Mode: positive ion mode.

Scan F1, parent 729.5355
abundant, over 33%	89.0615 [C4H9O2+] / 133.0865 [C6H13O3+] / 177.1128 [C8H17O4+] / 663.4644 [C35H67O11+ loss of C2H10O2]
less abundant, 8 to 33%	85.1030 [C6H13+] / 117.0916 [C6H13O2+] / 127.1502 [C9H19+] / 183.2122 [C13H27+] / 227.2396 [C15H31O+] / 664.4694
Identity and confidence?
Likely formula C37H76O13 ([M+H]+, ion C37H77O13+). Class: Organooxygen compounds. Observed at 436 s.
Possible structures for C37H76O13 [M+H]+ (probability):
  29% CCCCCCCCCCCCCOCCOCCOCCOCCOCCOCCOCCOCCOCCOCCOCCOCCO
  3% CC(C)CCCCCCCCCCOCCOCCOCCOCCOCCOCCOCCOCCOCCOCCOCCOCCO
  68% other

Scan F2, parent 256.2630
abundant, over 33%	256.2632 [precursor]
less abundant, 8 to 33%	102.0927 [C5H12NO+ loss of C11H22]
low abundance, up to 8%	88.0772 [C4H10NO+ loss of C12H24] / 116.1061 [C6H14NO+ loss of C10H20] / 130.1240 [C7H16NO+ loss of C9H18] / 158.1544 [C9H20NO+ loss of C7H14]
Annotation?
Likely formula C16H33NO ([M+H]+, ion C16H34NO+). Class: Fatty Acyls. Observed at 459 s.
Possible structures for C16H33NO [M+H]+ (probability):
  10% Palmitamide, CCCCCCCCCCCCCCCC(N)=O
  5% N-ethyltetradecanamide, CCCCCCCCCCCCCC(=O)NCC
  5% N-methylpentadecanamide, CCCCCCCCCCCCCCC(=O)NC
  80% other

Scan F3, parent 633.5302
abundant, over 33%	149.0606 [C9H9O2+]
less abundant, 8 to 33%	150.0638 / 245.2264 [C18H29+] / 263.2378 [C18H31O+] / 281.2478 [C18H33O2+] / 299.2583 [C18H35O3+] / 337.1049
low abundance, up to 8%	317.2049 / 319.1869 / 338.1098
What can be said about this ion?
Ion formula C36H73O8+; adduct and structure open. Class: Fatty Acyls. Observed at 359 s.
Possible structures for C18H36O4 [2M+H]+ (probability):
  30% 9,10-Dihydroxystearic acid, CCCCCCCCC(O)C(O)CCCCCCCC(=O)O
  3% CC(O)CCCCCCC(O)CCCCCCCCC(=O)O (in silico)
  67% other

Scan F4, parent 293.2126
abundant, over 33%	151.1136 [C10H15O+ loss of C8H14O2] / 293.2130 [precursor]
less abundant, 8 to 33%	152.1168 / 165.1308
low abundance, up to 8%	107.0507 [C7H7O+ loss of C11H22O2] / 145.1017 [C11H13+ loss of C7H16O3] / 160.9937 / 179.0020
Annotation?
Ion formula C18H29O3+; adduct and structure open. Observed at 368 s.
Possible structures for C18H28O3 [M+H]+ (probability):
  7% FA 18:4+1O, CCC=CCC1C(=O)C=CC1CCCCCCCC(=O)O
  4% 12,13(S)-EOTrE, CCC=CCC1OC1=CC=CCCCCCCCC(=O)O
  89% other

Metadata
Organism or sample type: Homo sapiens
Instrument: maXis
Preparation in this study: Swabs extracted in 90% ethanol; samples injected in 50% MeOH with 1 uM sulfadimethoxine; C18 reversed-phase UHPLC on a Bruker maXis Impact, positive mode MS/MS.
Material: rectal swab
Treatment: after probiotic supplement
Clinical group: pregnant
Method: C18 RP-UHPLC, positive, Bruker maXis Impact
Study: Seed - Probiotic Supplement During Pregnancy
